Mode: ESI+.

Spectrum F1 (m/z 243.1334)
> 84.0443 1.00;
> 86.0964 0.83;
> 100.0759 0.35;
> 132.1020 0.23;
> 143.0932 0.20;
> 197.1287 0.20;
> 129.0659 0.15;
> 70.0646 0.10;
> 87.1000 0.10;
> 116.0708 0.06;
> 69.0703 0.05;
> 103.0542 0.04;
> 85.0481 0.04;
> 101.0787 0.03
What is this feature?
Level 3: related to the [M+H]+ ion of Pyroglutamylvaline, CC(C)C(NC(=O)C1CCC(=O)N1)C(=O)O, with +CH2 (+14.0157 Da). That gives C11H18N2O4 ([M+H]+). The formula is firmer than the structure. Retention 262 s.
Peak formulas, by exact mass: 197.1287 = C10H17N2O2+ (loss of CH2O2); 132.1020 = C6H14NO2+ (loss of C5H5NO2); 129.0659 = C5H9N2O2+ (loss of C6H10O2); 116.0708 = C5H10NO2+ (loss of C6H9NO2); 100.0759 = C5H10NO+ (loss of C6H9NO3); 86.0964 = C5H12N+ (loss of C6H7NO4); 84.0443 = C4H6NO+ (loss of C7H13NO3); 70.0646 = C4H8N+ (loss of C7H11NO4); 69.0703 = C5H9+ (loss of C6H10N2O4)

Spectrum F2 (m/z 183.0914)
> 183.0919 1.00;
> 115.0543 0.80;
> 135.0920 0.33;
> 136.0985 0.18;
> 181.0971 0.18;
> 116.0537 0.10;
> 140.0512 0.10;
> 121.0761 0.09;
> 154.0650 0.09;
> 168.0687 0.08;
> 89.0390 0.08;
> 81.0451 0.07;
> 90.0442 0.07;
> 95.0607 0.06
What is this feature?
Likely formula C12H10N2 ([M+H]+, ion C12H11N2+). Confidence 0.94. Retention 266 s.
Peak formulas, by exact mass: 183.0919 = C12H11N2+ (precursor); 168.0687 = C11H8N2+•; 154.0650 = C11H8N+ (loss of CH3N); 115.0543 = C9H7+ (loss of C3H4N2); 95.0607 = C5H7N2+ (loss of C7H4); 89.0390 = C7H5+ (loss of C5H6N2); 81.0451 = C4H5N2+ (loss of C8H6)
Possible structures for C12H10N2 [M+H]+ (probability): Harman, Cc1nccc2c1[nH]c1ccccc12, p=10%; none of these, p=90%

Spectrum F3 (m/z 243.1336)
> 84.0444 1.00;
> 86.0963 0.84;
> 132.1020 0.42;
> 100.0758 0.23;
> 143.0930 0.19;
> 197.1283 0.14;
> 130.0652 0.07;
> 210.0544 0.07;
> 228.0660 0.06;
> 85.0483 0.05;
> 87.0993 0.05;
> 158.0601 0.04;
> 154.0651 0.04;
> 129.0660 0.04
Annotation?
Ion formula C11H19N2O4+; adduct and structure open. Class: Carboxylic acids and derivatives. Confidence 1.00. Retention 270 s.
Peak formulas, by exact mass: 197.1283 = C10H17N2O2+ (loss of CH2O2); 158.0601 = C10H8NO+ (loss of CH11NO3); 154.0651 = C11H8N+ (loss of H11NO4); 132.1020 = C6H14NO2+ (loss of C5H5NO2); 130.0652 = C9H8N+ (loss of C2H11NO4); 100.0758 = C5H10NO+ (loss of C6H9NO3); 86.0963 = C5H12N+ (loss of C6H7NO4); 84.0444 = C4H6NO+ (loss of C7H13NO3)

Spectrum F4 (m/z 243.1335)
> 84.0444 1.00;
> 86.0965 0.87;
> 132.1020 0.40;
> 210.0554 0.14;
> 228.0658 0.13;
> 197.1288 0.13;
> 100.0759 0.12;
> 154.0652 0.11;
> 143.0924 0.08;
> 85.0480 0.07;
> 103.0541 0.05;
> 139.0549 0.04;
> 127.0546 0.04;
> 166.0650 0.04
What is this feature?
Ion formula C11H19N2O4+; adduct and structure open. Class: Carboxylic acids and derivatives. Confidence 1.00. Retention 271 s.
Peak formulas, by exact mass: 197.1288 = C10H17N2O2+ (loss of CH2O2); 154.0652 = C11H8N+ (loss of H11NO4); 132.1020 = C6H14NO2+ (loss of C5H5NO2); 127.0546 = C10H7+ (loss of CH12N2O4); 103.0541 = C8H7+ (loss of C3H12N2O4); 100.0759 = C5H10NO+ (loss of C6H9NO3); 86.0965 = C5H12N+ (loss of C6H7NO4); 84.0444 = C4H6NO+ (loss of C7H13NO3)
Possible structures for C11H18N2O4 [M+H]+ (probability): Pyroglutamylleucine, CC(C)CC(NC(=O)C1CCC(=O)N1)C(=O)O, p=22%; PyroglutamylIsoleucine, CCC(C)C(NC(=O)C1CCC(=O)N1)C(=O)O, p=7%; none of these, p=71%

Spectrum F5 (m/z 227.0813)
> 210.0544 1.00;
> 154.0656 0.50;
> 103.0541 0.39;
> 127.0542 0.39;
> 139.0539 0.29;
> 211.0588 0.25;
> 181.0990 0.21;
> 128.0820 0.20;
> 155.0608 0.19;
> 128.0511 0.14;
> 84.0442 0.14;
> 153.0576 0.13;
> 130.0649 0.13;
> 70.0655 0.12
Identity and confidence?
Likely formula C13H10N2O2 ([M+H]+, ion C13H11N2O2+). Confidence 0.93. Retention 272 s.
Peak formulas, by exact mass: 210.0544 = C13H8NO2+ (loss of NH3); 155.0608 = C10H7N2+ (loss of C3H4O2); 154.0656 = C11H8N+ (loss of C2H3NO2); 153.0576 = C11H7N+•; 139.0539 = C11H7+ (loss of C2H4N2O2); 130.0649 = C9H8N+ (loss of C4H3NO2); 127.0542 = C10H7+ (loss of C3H4N2O2); 103.0541 = C8H7+ (loss of C5H4N2O2); 84.0442 = C4H6NO+ (loss of C9H5NO)

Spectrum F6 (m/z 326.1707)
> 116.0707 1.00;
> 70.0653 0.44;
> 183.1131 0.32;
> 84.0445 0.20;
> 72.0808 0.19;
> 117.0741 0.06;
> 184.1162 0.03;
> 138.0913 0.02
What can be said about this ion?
Ion formula C15H24N3O5+; adduct and structure open. Class: Carboxylic acids and derivatives. Confidence 0.97. Retention 273 s.
Peak formulas, by exact mass: 183.1131 = C9H15N2O2+ (loss of C6H9NO3); 116.0707 = C5H10NO2+; 84.0445 = C4H6NO+; 72.0808 = C4H10N+; 70.0653 = C4H8N+
Possible structures (probability): Glu-Val-Pro, CC(C)C(NC(=O)C(N)CCC(=O)O)C(=O)N1CCCC1C(=O)O as [M+H-H2O]+, p=10%; CC(C)C(NC(=O)C1CCC(=O)N1)C(=O)N1CCCC1C(=O)O as [M+H]+ (in silico), p=7%; none of these, p=83%

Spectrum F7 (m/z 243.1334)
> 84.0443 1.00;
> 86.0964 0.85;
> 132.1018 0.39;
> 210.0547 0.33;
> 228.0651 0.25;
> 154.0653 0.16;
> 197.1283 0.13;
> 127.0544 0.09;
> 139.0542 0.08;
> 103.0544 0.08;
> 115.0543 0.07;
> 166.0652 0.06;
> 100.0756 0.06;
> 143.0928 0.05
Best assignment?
Ion formula C11H19N2O4+; adduct and structure open. Class: Carboxylic acids and derivatives. Confidence 1.00. Retention 274 s.
Peak formulas, by exact mass: 197.1283 = C10H17N2O2+ (loss of CH2O2); 154.0653 = C11H8N+ (loss of H11NO4); 132.1018 = C6H14NO2+ (loss of C5H5NO2); 127.0544 = C10H7+ (loss of CH12N2O4); 115.0543 = C9H7+ (loss of C2H12N2O4); 103.0544 = C8H7+ (loss of C3H12N2O4); 100.0756 = C5H10NO+ (loss of C6H9NO3); 86.0964 = C5H12N+ (loss of C6H7NO4); 84.0443 = C4H6NO+ (loss of C7H13NO3)
Possible structures for C11H18N2O4 [M+H]+ (probability): Pyroglutamylleucine, CC(C)CC(NC(=O)C1CCC(=O)N1)C(=O)O, p=22%; PyroglutamylIsoleucine, CCC(C)C(NC(=O)C1CCC(=O)N1)C(=O)O, p=7%; none of these, p=71%

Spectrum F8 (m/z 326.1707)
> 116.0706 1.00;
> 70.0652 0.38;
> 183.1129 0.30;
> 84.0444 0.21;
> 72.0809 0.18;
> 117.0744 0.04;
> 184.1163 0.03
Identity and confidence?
Ion formula C15H24N3O5+; adduct and structure open. Class: Carboxylic acids and derivatives. Confidence 0.97. Retention 275 s.
Peak formulas, by exact mass: 183.1129 = C9H15N2O2+ (loss of C6H9NO3); 116.0706 = C5H10NO2+; 84.0444 = C4H6NO+; 72.0809 = C4H10N+; 70.0652 = C4H8N+
Possible structures (probability): Glu-Val-Pro, CC(C)C(NC(=O)C(N)CCC(=O)O)C(=O)N1CCCC1C(=O)O as [M+H-H2O]+, p=10%; CC(C)C(NC(=O)C1CCC(=O)N1)C(=O)N1CCCC1C(=O)O as [M+H]+ (in silico), p=7%; none of these, p=83%

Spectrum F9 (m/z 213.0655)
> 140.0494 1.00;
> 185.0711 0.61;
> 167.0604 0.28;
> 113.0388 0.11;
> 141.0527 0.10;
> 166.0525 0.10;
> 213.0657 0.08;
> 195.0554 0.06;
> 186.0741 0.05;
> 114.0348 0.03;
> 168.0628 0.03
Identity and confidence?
Likely formula C12H8N2O2 ([M+H]+, ion C12H9N2O2+). Confidence 0.98. Retention 280 s.
Peak formulas, by exact mass: 213.0657 = C12H9N2O2+ (precursor); 195.0554 = C12H7N2O+ (loss of H2O); 185.0711 = C11H9N2O+ (loss of CO); 167.0604 = C11H7N2+ (loss of CH2O2); 140.0494 = C10H6N+ (loss of C2H3NO2); 113.0388 = C9H5+ (loss of C3H4N2O2)
Possible structures for C12H8N2O2 [M+H]+ (probability): 9H-pyrido[3,4-b]indole-3-carboxylic acid, O=C(O)c1cc2c(cn1)[nH]c1ccccc12, p=43%; 9H-Pyrido[3,4-b]indole-1-carboxylic acid, O=C(O)c1nccc2c1[nH]c1ccccc12, p=5%; none of these, p=52%

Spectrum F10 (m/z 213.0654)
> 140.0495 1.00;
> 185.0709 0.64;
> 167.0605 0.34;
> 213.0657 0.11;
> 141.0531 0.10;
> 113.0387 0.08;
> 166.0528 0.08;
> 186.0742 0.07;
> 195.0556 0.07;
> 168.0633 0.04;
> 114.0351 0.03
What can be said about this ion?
Likely formula C12H8N2O2 ([M+H]+, ion C12H9N2O2+). Confidence 0.99. Retention 281 s.
Peak formulas, by exact mass: 213.0657 = C12H9N2O2+ (precursor); 195.0556 = C12H7N2O+ (loss of H2O); 185.0709 = C11H9N2O+ (loss of CO); 167.0605 = C11H7N2+ (loss of CH2O2); 140.0495 = C10H6N+ (loss of C2H3NO2); 113.0387 = C9H5+ (loss of C3H4N2O2)
Possible structures for C12H8N2O2 [M+H]+ (probability): 9H-pyrido[3,4-b]indole-3-carboxylic acid, O=C(O)c1cc2c(cn1)[nH]c1ccccc12, p=43%; 9H-Pyrido[3,4-b]indole-1-carboxylic acid, O=C(O)c1nccc2c1[nH]c1ccccc12, p=5%; none of these, p=52%

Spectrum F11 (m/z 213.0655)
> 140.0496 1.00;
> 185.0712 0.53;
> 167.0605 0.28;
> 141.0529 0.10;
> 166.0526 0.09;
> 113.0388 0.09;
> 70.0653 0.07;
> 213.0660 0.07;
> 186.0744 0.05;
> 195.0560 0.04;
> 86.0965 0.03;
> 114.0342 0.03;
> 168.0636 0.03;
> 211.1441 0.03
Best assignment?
Likely formula C12H8N2O2 ([M+H]+, ion C12H9N2O2+). Confidence 0.97. Retention 284 s.
Peak formulas, by exact mass: 213.0660 = C12H9N2O2+ (precursor); 195.0560 = C12H7N2O+ (loss of H2O); 185.0712 = C11H9N2O+ (loss of CO); 167.0605 = C11H7N2+ (loss of CH2O2); 140.0496 = C10H6N+ (loss of C2H3NO2); 113.0388 = C9H5+ (loss of C3H4N2O2)
Possible structures for C12H8N2O2 [M+H]+ (probability): 9H-pyrido[3,4-b]indole-3-carboxylic acid, O=C(O)c1cc2c(cn1)[nH]c1ccccc12, p=43%; 9H-Pyrido[3,4-b]indole-1-carboxylic acid, O=C(O)c1nccc2c1[nH]c1ccccc12, p=5%; none of these, p=52%

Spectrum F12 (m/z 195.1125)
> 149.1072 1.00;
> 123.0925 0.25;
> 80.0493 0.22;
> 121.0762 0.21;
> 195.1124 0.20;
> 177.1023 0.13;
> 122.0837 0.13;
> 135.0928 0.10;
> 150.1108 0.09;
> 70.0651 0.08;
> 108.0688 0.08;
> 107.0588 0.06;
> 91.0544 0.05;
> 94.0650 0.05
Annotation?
Likely formula C10H14N2O2 ([M+H]+, ion C10H15N2O2+). Class: Diazines. Confidence 0.93. Retention 291 s.
Peak formulas, by exact mass: 195.1124 = C10H15N2O2+ (precursor); 177.1023 = C10H13N2O+ (loss of H2O); 149.1072 = C9H13N2+ (loss of CH2O2); 135.0928 = C8H11N2+ (loss of C2H4O2); 123.0925 = C7H11N2+ (loss of C3H4O2); 122.0837 = C7H10N2+•; 121.0762 = C7H9N2+ (loss of C3H6O2); 94.0650 = C6H8N+ (loss of C4H7NO2); 91.0544 = C7H7+ (loss of C3H8N2O2); 80.0493 = C5H6N+ (loss of C5H9NO2); 70.0651 = C4H8N+ (loss of C6H7NO2)
Possible structures for C10H14N2O2 [M+H]+ (probability): 4-(5,6-dimethylpyrazin-2-yl)butanoic acid, Cc1ncc(CCCC(=O)O)nc1C, p=10%; Cc1cnc(C)c(CCCC(=O)O)n1 (in silico), p=7%; Cc1cnc(CCCC(=O)O)c(C)n1 (in silico), p=4%; none of these, p=79%

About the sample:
Organism or sample type: Penicillium citrinum
MS platform: impact II
Preparation in this study: Fungal extracts analyzed on a Bruker Impact II QTOF mass spectrometer.
Study design: A set of extracts from Amazonian fungal strains (endophytes, soil and sediment fungi) analyzed by LC-MS on an Impact II instrument. Runs are different species, with no treatment groups.
Run details: material: fungal extract
Dataset: Set of Amazonian fungal strains part 3
